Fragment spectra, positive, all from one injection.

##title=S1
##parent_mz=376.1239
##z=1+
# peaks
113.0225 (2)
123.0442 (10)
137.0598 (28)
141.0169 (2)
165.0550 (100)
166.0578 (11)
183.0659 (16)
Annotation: Likely formula C15H18O10 ([M+NH4]+, ion C15H22NO10+). Class: Organooxygen compounds. Confidence 0.98. Elutes at 0.9 min.
Peak formulas, by exact mass: 183.0659 C9H11O4+ | 165.0550 C9H9O3+ | 137.0598 C8H9O2+
Possible structures for C15H18O10 [M+NH4]+ (probability): O=C(O)CCc1cc(O)cc(OC2OC(C(=O)O)C(O)C(O)C2O)c1 8% | O=C(CCc1cc(O)cc(O)c1)OC1OC(C(=O)O)C(O)C(O)C1O (in silico) 3% | none of these 89%

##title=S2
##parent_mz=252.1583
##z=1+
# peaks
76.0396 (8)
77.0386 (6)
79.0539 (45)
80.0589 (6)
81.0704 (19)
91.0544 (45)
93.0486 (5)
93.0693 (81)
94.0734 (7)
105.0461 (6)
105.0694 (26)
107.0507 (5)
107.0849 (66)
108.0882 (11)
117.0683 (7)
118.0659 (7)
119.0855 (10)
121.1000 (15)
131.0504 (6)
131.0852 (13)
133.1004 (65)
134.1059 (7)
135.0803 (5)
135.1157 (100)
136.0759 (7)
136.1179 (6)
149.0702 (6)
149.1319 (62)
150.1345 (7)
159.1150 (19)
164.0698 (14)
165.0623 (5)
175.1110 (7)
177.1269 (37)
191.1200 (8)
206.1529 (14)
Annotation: Composition C14H22NO3+; not identified further. Class: Carboxylic acids and derivatives. Confidence 0.99. Elutes at 3.8 min.
Peak formulas, by exact mass: 206.1529 C13H20NO+ (CH2O2 lost) | 177.1269 C12H17O+ (C2H5NO2 lost) | 175.1110 C12H15O+ (C2H7NO2 lost) | 164.0698 C9H10NO2+ (C5H12O lost) | 159.1150 C12H15+ (C2H7NO3 lost) | 149.1319 C11H17+ | 136.0759 C8H10NO+ | 135.1157 C10H15+ | 135.0803 C9H11O+ | 133.1004 C10H13+ | 131.0852 C10H11+ | 121.1000 C9H13+ | 119.0855 C9H11+ | 118.0659 C8H8N+ | 117.0683 C9H9+ | 107.0849 C8H11+ | 105.0694 C8H9+ | 93.0693 C7H9+ | 91.0544 C7H7+ | 81.0704 C6H9+ | 79.0539 C6H7+ | 77.0386 C6H5+ | 76.0396 C2H6NO2+

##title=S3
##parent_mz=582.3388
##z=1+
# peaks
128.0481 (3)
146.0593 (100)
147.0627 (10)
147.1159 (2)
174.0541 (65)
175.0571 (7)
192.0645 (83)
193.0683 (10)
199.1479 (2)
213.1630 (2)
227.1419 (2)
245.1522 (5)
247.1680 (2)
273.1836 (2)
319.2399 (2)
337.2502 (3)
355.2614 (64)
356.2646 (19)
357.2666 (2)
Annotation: Composition C34H48NO7+; not identified further. This ion alone may not settle the call. Confidence 0.96. Elutes at 6.2 min.
Peak formulas, by exact mass: 355.2614 C24H35O2+ | 245.1522 C16H21O2+ | 192.0645 C10H10NO3+ | 174.0541 C10H8NO2+ | 146.0593 C9H8NO+

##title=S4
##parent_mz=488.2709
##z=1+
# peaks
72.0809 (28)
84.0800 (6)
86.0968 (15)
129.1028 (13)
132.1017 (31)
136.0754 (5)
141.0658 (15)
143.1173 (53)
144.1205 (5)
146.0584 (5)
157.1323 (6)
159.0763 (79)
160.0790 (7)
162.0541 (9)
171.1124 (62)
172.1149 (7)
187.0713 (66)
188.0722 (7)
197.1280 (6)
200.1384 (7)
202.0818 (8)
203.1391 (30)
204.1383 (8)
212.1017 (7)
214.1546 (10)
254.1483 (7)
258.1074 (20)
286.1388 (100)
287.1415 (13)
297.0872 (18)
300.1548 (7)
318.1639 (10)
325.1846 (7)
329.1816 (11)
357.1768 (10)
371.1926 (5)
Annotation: Likely formula C21H37N5O8 ([M+H]+, ion C21H38N5O8+). Class: Carboxylic acids and derivatives. Confidence 0.93. Elutes at 2.9 min.
Peak formulas, by exact mass: 371.1926 C16H27N4O6+ | 318.1639 C13H24N3O6+ | 300.1548 C13H22N3O5+ | 286.1388 C12H20N3O5+ | 258.1074 C10H16N3O5+ | 254.1483 C12H20N3O3+ | 214.1546 C10H20N3O2+ | 212.1017 C9H14N3O3+ | 204.1383 C13H18NO+ | 203.1391 C9H19N2O3+ | 202.0818 C7H12N3O4+ | 200.1384 C9H18N3O2+ | 197.1280 C10H17N2O2+ | 187.0713 C7H11N2O4+ | 171.1124 C8H15N2O2+ | 162.0541 C9H8NO2+ | 159.0763 C6H11N2O3+ | 157.1323 C8H17N2O+ | 146.0584 C9H8NO+ | 143.1173 C7H15N2O+ | 141.0658 C6H9N2O2+ | 136.0754 C8H10NO+ | 132.1017 C6H14NO2+ | 129.1028 C6H13N2O+ | 86.0968 C5H12N+ | 84.0800 C5H10N+ | 72.0809 C4H10N+
Possible structures for C21H37N5O8 [M+H]+ (probability): CC(C)CC(NC(=O)C(C)NC(=O)C(CC(=O)O)NC(=O)C(C)NC(=O)C(N)C(C)C)C(=O)O (in silico) 10% | none of these 90%

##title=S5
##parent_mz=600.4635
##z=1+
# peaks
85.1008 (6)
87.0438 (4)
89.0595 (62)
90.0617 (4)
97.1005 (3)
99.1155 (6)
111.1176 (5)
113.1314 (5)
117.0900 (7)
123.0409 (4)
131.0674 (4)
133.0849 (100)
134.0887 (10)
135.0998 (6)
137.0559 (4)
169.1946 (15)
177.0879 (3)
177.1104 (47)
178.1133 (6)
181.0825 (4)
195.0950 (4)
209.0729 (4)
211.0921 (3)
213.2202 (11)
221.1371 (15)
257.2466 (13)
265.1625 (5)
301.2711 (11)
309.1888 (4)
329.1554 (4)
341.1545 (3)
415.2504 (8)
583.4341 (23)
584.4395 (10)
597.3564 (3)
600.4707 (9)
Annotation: Tentative: Polidocanol (C30H62O10, [M+NH4]+), C(COCCOCCOCCOCCOCCOCCOCCO)OCCOCCCCCCCCCCCC, or a close isomer. The spectrum does not place double bonds or branches. Compound class: Organic oxygen compounds > Organooxygen compounds. Elutes at 7.3 min.
Peak formulas, by exact mass: 600.4707 C30H66NO10+ precursor | 415.2504 C18H39O10+ | 309.1888 C14H29O7+ | 301.2711 C18H37O3+ | 265.1625 C12H25O6+ | 257.2466 C16H33O2+ | 221.1371 C10H21O5+ | 213.2202 C14H29O+ | 177.1104 C8H17O4+ | 169.1946 C12H25+ | 135.0998 C6H15O3+ | 133.0849 C6H13O3+ | 117.0900 C6H13O2+ | 113.1314 C8H17+ | 111.1176 C8H15+ | 99.1155 C7H15+ | 97.1005 C7H13+ | 89.0595 C4H9O2+ | 87.0438 C4H7O2+ | 85.1008 C6H13+

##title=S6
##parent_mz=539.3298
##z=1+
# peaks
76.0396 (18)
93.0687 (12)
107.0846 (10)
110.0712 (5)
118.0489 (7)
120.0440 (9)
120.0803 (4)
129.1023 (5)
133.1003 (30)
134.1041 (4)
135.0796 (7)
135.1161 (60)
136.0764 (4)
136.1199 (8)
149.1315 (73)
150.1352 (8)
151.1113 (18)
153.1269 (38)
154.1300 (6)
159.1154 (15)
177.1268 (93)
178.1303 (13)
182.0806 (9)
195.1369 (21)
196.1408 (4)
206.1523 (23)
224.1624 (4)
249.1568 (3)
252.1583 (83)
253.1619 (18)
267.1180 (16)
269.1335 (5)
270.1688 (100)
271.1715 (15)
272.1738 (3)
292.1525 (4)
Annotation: Composition C28H47N2O8+; not identified further. Class: Carboxylic acids and derivatives. Confidence 0.97. Elutes at 3.8 min.
Peak formulas, by exact mass: 270.1688 C14H24NO4+ | 252.1583 C14H22NO3+ | 206.1523 C13H20NO+ | 195.1369 C12H19O2+ | 182.0806 C9H12NO3+ | 177.1268 C12H17O+ | 159.1154 C12H15+ | 153.1269 C10H17O+ | 151.1113 C10H15O+ | 149.1315 C11H17+ | 136.0764 C8H10NO+ | 135.1161 C10H15+ | 135.0796 C9H11O+ | 133.1003 C10H13+ | 129.1023 C6H13N2O+ | 120.0803 C8H10N+ | 120.0440 C7H6NO+ | 118.0489 C4H8NO3+ | 107.0846 C8H11+ | 93.0687 C7H9+ | 76.0396 C2H6NO2+

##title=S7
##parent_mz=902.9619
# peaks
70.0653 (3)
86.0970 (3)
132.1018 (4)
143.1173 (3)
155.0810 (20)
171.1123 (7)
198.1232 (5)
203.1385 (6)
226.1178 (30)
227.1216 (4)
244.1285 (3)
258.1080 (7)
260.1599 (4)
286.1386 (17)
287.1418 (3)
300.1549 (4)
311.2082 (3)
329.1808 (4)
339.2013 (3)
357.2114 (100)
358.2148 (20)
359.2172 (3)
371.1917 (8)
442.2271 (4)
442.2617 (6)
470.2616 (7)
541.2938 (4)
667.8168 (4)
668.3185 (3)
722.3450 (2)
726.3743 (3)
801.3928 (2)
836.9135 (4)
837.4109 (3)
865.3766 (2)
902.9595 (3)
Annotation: Not annotated. Elutes at 4.1 min.

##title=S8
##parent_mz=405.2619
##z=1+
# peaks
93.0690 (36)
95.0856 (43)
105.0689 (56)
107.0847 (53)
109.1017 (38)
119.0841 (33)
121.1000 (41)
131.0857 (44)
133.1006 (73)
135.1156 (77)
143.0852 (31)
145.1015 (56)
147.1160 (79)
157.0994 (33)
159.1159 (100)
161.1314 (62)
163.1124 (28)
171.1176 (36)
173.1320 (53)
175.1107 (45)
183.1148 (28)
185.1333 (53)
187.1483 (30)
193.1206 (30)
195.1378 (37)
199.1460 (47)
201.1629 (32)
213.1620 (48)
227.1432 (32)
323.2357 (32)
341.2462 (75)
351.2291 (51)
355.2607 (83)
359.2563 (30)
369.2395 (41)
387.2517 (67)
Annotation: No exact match. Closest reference: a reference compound, CC(CCC(=O)O)C1CCC2C3C(O)CC4CC(=O)CCC4(C)C3CCC12C ([M+H]+ 391.2843), shifted by +13.9793 (+O -H2). 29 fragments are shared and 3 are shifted. That gives C24H36O5 ([M+H]+). The formula is firmer than the structure. Elutes at 5.2 min.
Peak formulas, by exact mass: 387.2517 C24H35O4+ (H2O lost) | 369.2395 C24H33O3+ (2 H2O lost) | 351.2291 C24H31O2+ (3 H2O lost) | 227.1432 C16H19O+ | 213.1620 C16H21+ | 201.1629 C15H21+ | 199.1460 C15H19+ | 195.1378 C12H19O2+ | 193.1206 C12H17O2+ | 187.1483 C14H19+ | 185.1333 C14H17+ | 175.1107 C12H15O+ | 173.1320 C13H17+ | 171.1176 C13H15+ | 163.1124 C11H15O+ | 161.1314 C12H17+ | 159.1159 C12H15+ | 157.0994 C12H13+ | 147.1160 C11H15+ | 145.1015 C11H13+ | 135.1156 C10H15+ | 133.1006 C10H13+ | 131.0857 C10H11+ | 121.1000 C9H13+ | 119.0841 C9H11+ | 109.1017 C8H13+ | 107.0847 C8H11+ | 105.0689 C8H9+ | 95.0856 C7H11+

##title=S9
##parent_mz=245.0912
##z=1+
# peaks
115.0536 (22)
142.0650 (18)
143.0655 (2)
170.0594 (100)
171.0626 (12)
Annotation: Likely formula C13H12N2O3 ([M+H]+, ion C13H13N2O3+). Class: Carboxylic acids and derivatives. Confidence 1.00. Elutes at 3.6 min.
Peak formulas, by exact mass: 170.0594 C11H8NO+ (C2H5NO2 lost) | 142.0650 C10H8N+ | 115.0536 C9H7+
Possible structures for C13H12N2O3 [M+H]+ (probability): Indolyl-3-acryloylglycine, O=C(O)CNC(=O)C=Cc1c[nH]c2ccccc12 30% | 2-[3-(1H-indol-2-yl)prop-2-enoylamino]acetic acid, O=C(O)CNC(=O)C=Cc1cc2ccccc2[nH]1 18% | none of these 52%

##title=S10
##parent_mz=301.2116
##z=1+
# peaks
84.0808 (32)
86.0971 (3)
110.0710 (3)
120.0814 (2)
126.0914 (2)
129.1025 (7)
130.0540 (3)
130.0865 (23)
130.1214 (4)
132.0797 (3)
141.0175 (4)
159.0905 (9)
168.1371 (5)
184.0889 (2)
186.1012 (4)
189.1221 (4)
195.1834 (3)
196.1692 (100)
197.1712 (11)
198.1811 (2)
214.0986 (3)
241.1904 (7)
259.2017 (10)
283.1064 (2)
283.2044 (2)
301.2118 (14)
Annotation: Likely formula C15H28N2O4 ([M+H]+, ion C15H29N2O4+). Class: Carboxylic acids and derivatives. Confidence 0.96. Elutes at 3.0 min.
Peak formulas, by exact mass: 301.2118 C15H29N2O4+ precursor | 259.2017 C13H27N2O3+ (C2H2O lost) | 241.1904 C13H25N2O2+ (C2H4O2 lost) | 196.1692 C12H22NO+ | 189.1221 C8H17N2O3+ | 168.1371 C10H18NO+ | 159.0905 C10H11N2+ | 130.1214 C7H16NO+ | 130.0865 C6H12NO2+ | 129.1025 C6H13N2O+ | 84.0808 C5H10N+
Possible structures for C15H28N2O4 [M+H]+ (probability): CCCCCCC(=O)NCCCCC(NC(C)=O)C(=O)O (in silico) 16% | none of these 84%

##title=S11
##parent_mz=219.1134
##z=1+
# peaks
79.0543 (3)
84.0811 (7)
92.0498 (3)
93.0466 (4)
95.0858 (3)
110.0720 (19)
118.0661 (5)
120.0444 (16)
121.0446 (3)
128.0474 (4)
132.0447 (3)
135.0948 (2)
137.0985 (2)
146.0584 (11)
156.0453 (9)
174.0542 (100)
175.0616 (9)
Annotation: Likely formula C12H14N2O2 ([M+H]+, ion C12H15N2O2+). Confidence 0.93. Elutes at 1.7 min.
Peak formulas, by exact mass: 174.0542 C10H8NO2+ (C2H7N lost) | 156.0453 C10H6NO+ (C2H9NO lost) | 146.0584 C9H8NO+ (C3H7NO lost) | 120.0444 C7H6NO+ (C5H9NO lost) | 118.0661 C8H8N+ | 84.0811 C5H10N+
Possible structures for C12H14N2O2 [M+H]+ (probability): 3-[(dimethylamino)methyl]-4-hydroxy-1H-quinolin-2-one, CN(C)Cc1c(O)c2ccccc2[nH]c1=O 46% | none of these 54%

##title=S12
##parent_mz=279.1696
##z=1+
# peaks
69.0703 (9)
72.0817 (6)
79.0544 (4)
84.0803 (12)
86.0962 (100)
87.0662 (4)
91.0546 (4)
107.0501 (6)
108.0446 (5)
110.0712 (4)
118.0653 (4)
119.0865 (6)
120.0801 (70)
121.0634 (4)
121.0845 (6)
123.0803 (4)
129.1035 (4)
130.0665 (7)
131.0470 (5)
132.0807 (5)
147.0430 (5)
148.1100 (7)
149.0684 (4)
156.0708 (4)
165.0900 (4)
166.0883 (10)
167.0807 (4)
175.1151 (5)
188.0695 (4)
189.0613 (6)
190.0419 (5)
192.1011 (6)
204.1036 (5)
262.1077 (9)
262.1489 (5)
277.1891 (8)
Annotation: Likely formula C15H22N2O3 ([M+H]+, ion C15H23N2O3+). Class: Carboxylic acids and derivatives. Confidence 0.96. Elutes at 3.1 min.
Peak formulas, by exact mass: 192.1011 C11H14NO2+ (C4H9NO lost) | 148.1100 C10H14N+ | 147.0430 C9H7O2+ | 132.0807 C9H10N+ | 131.0470 C9H7O+ | 121.0634 C8H9O+ | 120.0801 C8H10N+ | 119.0865 C9H11+ | 118.0653 C8H8N+ | 108.0446 C6H6NO+ | 107.0501 C7H7O+ | 91.0546 C7H7+ | 86.0962 C5H12N+ | 84.0803 C5H10N+ | 79.0544 C6H7+ | 72.0817 C4H10N+ | 69.0703 C5H9+
Possible structures for C15H22N2O3 [M+H]+ (probability): H-Leu-Phe-OH, CC(C)CC(N)C(=O)NC(Cc1ccccc1)C(=O)O 15% | H-Ile-Phe, CCC(C)C(N)C(=O)NC(Cc1ccccc1)C(=O)O 4% | none of these 81%

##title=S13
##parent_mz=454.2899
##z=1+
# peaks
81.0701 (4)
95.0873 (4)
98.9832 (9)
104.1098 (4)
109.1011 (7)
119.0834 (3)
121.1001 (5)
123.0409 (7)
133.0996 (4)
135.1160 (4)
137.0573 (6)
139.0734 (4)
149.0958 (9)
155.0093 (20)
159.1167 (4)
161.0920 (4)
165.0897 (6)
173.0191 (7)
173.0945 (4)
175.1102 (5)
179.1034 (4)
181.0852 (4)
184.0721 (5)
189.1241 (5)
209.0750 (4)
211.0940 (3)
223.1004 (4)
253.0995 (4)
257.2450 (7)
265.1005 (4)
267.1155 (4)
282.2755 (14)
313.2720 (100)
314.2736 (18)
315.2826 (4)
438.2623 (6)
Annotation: Composition C21H45NO7P+; not identified further. Class: Glycerophospholipids. Confidence 0.99. Elutes at 6.4 min.
Peak formulas, by exact mass: 438.2623 C20H41NO7P+ (CH4 lost) | 313.2720 C19H37O3+ | 282.2755 C18H36NO+ | 257.2450 C16H33O2+ | 184.0721 C5H15NO4P+ | 181.0852 C10H13O3+ | 175.1102 C12H15O+ | 173.0945 C12H13O+ | 173.0191 C3H10O6P+ | 165.0897 C10H13O2+ | 159.1167 C12H15+ | 155.0093 C3H8O5P+ | 149.0958 C10H13O+ | 139.0734 C8H11O2+ | 135.1160 C10H15+ | 121.1001 C9H13+ | 109.1011 C8H13+ | 98.9832 H4O4P+

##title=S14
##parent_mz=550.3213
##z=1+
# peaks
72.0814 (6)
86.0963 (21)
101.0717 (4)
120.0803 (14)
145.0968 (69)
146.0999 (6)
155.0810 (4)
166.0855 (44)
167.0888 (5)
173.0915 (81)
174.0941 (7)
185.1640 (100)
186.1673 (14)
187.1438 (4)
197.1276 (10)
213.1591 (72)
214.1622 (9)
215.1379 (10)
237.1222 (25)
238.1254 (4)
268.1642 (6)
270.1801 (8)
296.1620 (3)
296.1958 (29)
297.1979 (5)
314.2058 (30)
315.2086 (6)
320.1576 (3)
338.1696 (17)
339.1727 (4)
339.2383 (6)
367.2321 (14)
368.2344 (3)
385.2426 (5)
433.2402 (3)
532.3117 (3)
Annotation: Likely formula C27H43N5O7 ([M+H]+, ion C27H44N5O7+). Class: Carboxylic acids and derivatives. Confidence 0.99. Elutes at 3.6 min.
Peak formulas, by exact mass: 385.2426 C18H33N4O5+ | 367.2321 C18H31N4O4+ | 338.1696 C16H24N3O5+ | 314.2058 C15H28N3O4+ | 296.1958 C15H26N3O3+ | 270.1801 C13H24N3O3+ | 268.1642 C13H22N3O3+ | 237.1222 C12H17N2O3+ | 215.1379 C10H19N2O3+ | 213.1591 C11H21N2O2+ | 197.1276 C10H17N2O2+ | 187.1438 C9H19N2O2+ | 185.1640 C10H21N2O+ | 173.0915 C7H13N2O3+ | 166.0855 C9H12NO2+ | 145.0968 C6H13N2O2+ | 120.0803 C8H10N+ | 101.0717 C4H9N2O+ | 86.0963 C5H12N+ | 72.0814 C4H10N+
Possible structures for C27H43N5O7 [M+H]+ (probability): CC(C)CC(NC(=O)C(N)C(C)C)C(=O)NC(C(=O)NC(C)C(=O)NC(Cc1ccccc1)C(=O)O)C(C)O (in silico) 14% | none of these 86%

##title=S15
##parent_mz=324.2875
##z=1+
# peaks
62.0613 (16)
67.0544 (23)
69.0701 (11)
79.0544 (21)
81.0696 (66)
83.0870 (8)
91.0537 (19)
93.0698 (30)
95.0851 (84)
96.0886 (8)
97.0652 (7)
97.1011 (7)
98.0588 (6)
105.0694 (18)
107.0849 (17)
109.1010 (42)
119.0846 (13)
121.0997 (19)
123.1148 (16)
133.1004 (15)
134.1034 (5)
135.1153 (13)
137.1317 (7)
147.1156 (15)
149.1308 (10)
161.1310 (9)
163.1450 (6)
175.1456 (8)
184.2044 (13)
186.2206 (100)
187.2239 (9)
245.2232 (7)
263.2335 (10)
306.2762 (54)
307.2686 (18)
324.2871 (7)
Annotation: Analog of FA 18:2 amide of glycine; mass difference -13.9793, +H2 -O. (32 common, 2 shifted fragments) Ion C20H38NO2+, neutral C20H37NO2. Treat the relationship as a lead only. Elutes at 7.2 min.
Peak formulas, by exact mass: 324.2871 C20H38NO2+ precursor | 263.2335 C18H31O+ (C2H7NO lost) | 245.2232 C18H29+ (C2H9NO2 lost) | 161.1310 C12H17+ | 149.1308 C11H17+ | 147.1156 C11H15+ | 137.1317 C10H17+ | 135.1153 C10H15+ | 133.1004 C10H13+ | 123.1148 C9H15+ | 121.0997 C9H13+ | 119.0846 C9H11+ | 109.1010 C8H13+ | 107.0849 C8H11+ | 105.0694 C8H9+ | 97.1011 C7H13+ | 97.0652 C6H9O+ | 95.0851 C7H11+ | 93.0698 C7H9+ | 91.0537 C7H7+ | 81.0696 C6H9+ | 79.0544 C6H7+ | 69.0701 C5H9+ | 62.0613 C2H8NO+

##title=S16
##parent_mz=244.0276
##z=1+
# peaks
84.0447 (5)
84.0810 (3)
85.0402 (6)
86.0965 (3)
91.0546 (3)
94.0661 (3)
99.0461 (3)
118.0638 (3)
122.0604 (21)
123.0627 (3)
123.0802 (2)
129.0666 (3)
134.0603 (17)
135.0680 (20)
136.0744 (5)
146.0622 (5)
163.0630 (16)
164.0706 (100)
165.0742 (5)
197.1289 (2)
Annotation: Likely formula C9H9NO5S ([M+H]+, ion C9H10NO5S+). Class: Organic sulfuric acids and derivatives. Confidence 0.96. Elutes at 2.6 min.
Peak formulas, by exact mass: 164.0706 C9H10NO2+ (SO3 lost) | 136.0744 C8H10NO+ | 134.0603 C8H8NO+ | 122.0604 C7H8NO+ | 84.0447 C4H6NO+
Possible structures for C9H9NO5S [M+H]+ (probability): O=C1CCc2cc(OS(=O)(=O)O)ccc2N1 (in silico) 20% | none of these 80%

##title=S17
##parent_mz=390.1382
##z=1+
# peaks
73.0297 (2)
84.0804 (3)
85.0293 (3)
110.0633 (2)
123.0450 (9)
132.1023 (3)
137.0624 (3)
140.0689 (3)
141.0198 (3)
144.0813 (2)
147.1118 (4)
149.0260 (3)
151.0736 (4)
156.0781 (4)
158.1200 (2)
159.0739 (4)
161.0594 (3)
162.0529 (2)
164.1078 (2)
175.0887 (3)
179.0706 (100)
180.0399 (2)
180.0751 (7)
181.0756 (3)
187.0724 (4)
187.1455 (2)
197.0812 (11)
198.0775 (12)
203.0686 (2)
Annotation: Likely formula C16H20O10 ([M+NH4]+, ion C16H24NO10+). Class: Organooxygen compounds. Confidence 0.93. Elutes at 2.3 min.
Peak formulas, by exact mass: 197.0812 C10H13O4+ | 179.0706 C10H11O3+

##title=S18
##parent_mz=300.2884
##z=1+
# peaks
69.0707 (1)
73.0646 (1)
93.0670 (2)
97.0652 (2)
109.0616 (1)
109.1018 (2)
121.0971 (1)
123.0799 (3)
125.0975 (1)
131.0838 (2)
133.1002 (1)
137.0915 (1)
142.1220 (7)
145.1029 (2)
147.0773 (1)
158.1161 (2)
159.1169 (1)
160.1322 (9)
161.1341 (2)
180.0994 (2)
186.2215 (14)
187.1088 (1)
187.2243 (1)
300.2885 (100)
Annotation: Composition C18H38NO2+; not identified further. Class: Fatty Acyls. Confidence 0.99. Elutes at 5.2 min.
Peak formulas, by exact mass: 300.2885 C18H38NO2+ precursor | 186.2215 C12H28N+ | 160.1322 C8H18NO2+ | 158.1161 C8H16NO2+ | 142.1220 C8H16NO+ | 133.1002 C10H13+ | 123.0799 C8H11O+ | 109.1018 C8H13+ | 97.0652 C6H9O+ | 73.0646 C4H9O+ | 69.0707 C5H9+
Possible structures for C18H37NO2 [M]+ (probability): 6-[decyl(dimethyl)azaniumyl]hexanoate, CCCCCCCCCC[N+](C)(C)CCCCCC(=O)[O-] 16% | none of these 84%

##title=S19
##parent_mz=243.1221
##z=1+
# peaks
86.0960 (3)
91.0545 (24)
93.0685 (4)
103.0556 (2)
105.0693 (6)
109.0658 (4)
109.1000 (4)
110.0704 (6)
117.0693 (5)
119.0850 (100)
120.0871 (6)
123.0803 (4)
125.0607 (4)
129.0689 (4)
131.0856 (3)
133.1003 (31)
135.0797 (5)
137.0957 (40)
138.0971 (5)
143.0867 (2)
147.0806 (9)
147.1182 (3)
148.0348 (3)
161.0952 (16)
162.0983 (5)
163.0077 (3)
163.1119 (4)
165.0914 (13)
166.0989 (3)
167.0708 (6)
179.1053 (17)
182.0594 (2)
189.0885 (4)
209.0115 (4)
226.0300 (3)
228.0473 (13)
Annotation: Likely formula C12H18O5 ([M+H]+, ion C12H19O5+). Confidence 0.94. Elutes at 3.3 min.
Peak formulas, by exact mass: 179.1053 C11H15O2+ (CH2O2 + H2O lost) | 167.0708 C9H11O3+ (C3H8O2 lost) | 165.0914 C10H13O2+ (C2H6O3 lost) | 161.0952 C11H13O+ (CH6O4 lost) | 147.0806 C10H11O+ (C2H8O4 lost) | 137.0957 C9H13O+ | 135.0797 C9H11O+ | 133.1003 C10H13+ | 125.0607 C7H9O2+ | 119.0850 C9H11+ | 117.0693 C9H9+ | 109.1000 C8H13+ | 109.0658 C7H9O+ | 105.0693 C8H9+ | 93.0685 C7H9+ | 91.0545 C7H7+

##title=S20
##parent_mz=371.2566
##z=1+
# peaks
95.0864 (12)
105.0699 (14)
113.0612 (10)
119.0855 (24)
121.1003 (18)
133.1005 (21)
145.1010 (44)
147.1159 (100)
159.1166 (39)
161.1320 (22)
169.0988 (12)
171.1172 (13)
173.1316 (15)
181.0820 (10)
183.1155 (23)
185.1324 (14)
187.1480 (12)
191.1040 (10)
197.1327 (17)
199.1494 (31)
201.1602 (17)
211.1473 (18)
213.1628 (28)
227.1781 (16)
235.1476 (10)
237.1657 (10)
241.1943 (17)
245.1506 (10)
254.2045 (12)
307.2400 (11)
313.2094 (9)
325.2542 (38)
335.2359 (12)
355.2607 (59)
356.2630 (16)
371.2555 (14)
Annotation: Level 3: related to the [M+H-2H2O]+ ion of Cygnocholic acid, CC(CCC(=O)O)C1CC(O)C2C3C(O)CC4CC(O)CCC4(C)C3CCC12C, with -H2 (-2.0157 Da). (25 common, 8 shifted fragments) Ion formula C24H35O3+. Treat the relationship as a lead only. Elutes at 5.8 min.
Peak formulas, by exact mass: 371.2555 C24H35O3+ precursor | 335.2359 C24H31O+ (2 H2O lost) | 245.1506 C16H21O2+ | 241.1943 C18H25+ | 227.1781 C17H23+ | 213.1628 C16H21+ | 211.1473 C16H19+ | 197.1327 C15H17+ | 191.1040 C12H15O2+ | 187.1480 C14H19+ | 185.1324 C14H17+ | 183.1155 C14H15+ | 173.1316 C13H17+ | 171.1172 C13H15+ | 169.0988 C13H13+ | 161.1320 C12H17+ | 159.1166 C12H15+ | 147.1159 C11H15+ | 145.1010 C11H13+ | 133.1005 C10H13+ | 121.1003 C9H13+ | 119.0855 C9H11+ | 105.0699 C8H9+ | 95.0864 C7H11+

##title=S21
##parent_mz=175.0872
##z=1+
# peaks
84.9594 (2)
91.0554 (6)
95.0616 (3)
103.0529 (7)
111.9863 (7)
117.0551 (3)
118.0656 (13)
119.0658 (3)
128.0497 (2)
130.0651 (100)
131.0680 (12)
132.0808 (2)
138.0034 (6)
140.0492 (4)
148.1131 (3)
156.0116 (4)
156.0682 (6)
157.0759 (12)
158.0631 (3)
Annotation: Likely formula C10H10N2O ([M+H]+, ion C10H11N2O+). Confidence 0.97. Elutes at 1.2 min.
Peak formulas, by exact mass: 157.0759 C10H9N2+ (H2O lost) | 140.0492 C10H6N+ (H2O + NH3 lost) | 130.0651 C9H8N+ (CH3NO lost) | 118.0656 C8H8N+ (C2H3NO lost) | 103.0529 C8H7+ (C2H4N2O lost) | 91.0554 C7H7+ (C3H4N2O lost)
Possible structures for C10H10N2O [M+H]+ (probability): 2-amino-1-(1H-indol-3-yl)ethanone, NCC(=O)c1c[nH]c2ccccc12 16% | none of these 84%

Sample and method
Organism or sample type: Mus musculus
Mass spectrometer: maXis
Study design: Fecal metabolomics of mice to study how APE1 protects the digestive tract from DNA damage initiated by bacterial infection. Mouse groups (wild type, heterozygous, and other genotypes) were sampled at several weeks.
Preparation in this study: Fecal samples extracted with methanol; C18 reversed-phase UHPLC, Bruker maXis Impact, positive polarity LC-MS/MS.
Extract: methanol
Method: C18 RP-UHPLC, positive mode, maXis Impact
Material: feces
Data set: SEED Mouse Fecal
Keywords: mouse, fecal, SEED
Repository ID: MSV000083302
